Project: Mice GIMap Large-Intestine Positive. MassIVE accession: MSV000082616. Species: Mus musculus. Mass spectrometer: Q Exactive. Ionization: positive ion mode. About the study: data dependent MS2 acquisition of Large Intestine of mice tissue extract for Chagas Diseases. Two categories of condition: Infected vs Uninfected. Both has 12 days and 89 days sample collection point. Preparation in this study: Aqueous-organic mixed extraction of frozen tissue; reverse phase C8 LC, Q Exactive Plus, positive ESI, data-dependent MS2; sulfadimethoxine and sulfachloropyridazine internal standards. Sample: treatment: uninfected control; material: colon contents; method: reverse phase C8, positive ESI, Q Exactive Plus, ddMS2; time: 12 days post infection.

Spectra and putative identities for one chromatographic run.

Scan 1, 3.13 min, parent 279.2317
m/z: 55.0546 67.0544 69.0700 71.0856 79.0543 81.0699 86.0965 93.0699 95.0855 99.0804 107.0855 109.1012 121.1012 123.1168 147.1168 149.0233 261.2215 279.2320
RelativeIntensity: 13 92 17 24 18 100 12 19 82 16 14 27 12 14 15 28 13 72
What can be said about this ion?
Fragment formulas: 81.0699 C6H9+, 67.0544 C5H7+. Level 4: C18H31O2+.

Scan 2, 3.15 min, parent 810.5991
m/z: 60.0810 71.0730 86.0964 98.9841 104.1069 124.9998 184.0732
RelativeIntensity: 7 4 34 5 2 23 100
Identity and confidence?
Fragment formulas: 184.0732 C5H15NO4P+, 86.0964 C5H12N+. PC 38:4, C46H84NO8P, [M+H]+; phosphatidylcholine by its class-specific fragments.

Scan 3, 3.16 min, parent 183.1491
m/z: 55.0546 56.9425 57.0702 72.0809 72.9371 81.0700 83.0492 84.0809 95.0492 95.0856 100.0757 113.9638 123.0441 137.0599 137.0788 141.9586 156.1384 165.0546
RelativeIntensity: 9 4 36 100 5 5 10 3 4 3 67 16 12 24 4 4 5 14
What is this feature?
Ion formula C10H19N2O+; adduct and structure open.

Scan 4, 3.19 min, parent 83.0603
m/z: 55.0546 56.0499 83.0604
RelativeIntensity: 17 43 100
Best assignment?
Likely formula C4H6N2 ([M+H]+, ion C4H7N2+).
Ranked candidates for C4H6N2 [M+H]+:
- Fomepizole, Cc1cn[nH]c1, p=0.19
- 4-methylimidazole, Cc1cnc[nH]1, p=0.05
- N-methylpyrazole, Cn1cccn1, p=0.04
- 5-methyl-1H-pyrazole, Cc1ccn[nH]1, p=0.03
- 1-Methylimidazole, Cn1ccnc1, p=0.03
- something else, p=0.66

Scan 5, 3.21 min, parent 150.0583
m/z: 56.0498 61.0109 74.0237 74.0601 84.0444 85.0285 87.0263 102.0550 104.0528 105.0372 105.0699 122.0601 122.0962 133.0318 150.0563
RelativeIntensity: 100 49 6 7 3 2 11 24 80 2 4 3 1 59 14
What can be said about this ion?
Neutral losses: H3N (ammonia) to 133.0318, CH2O2 (formic acid (or H2O + CO)) to 104.0528. Putatively Methionine (C5H11NO2S, [M+H]+): CSCCC(N)C(=O)O
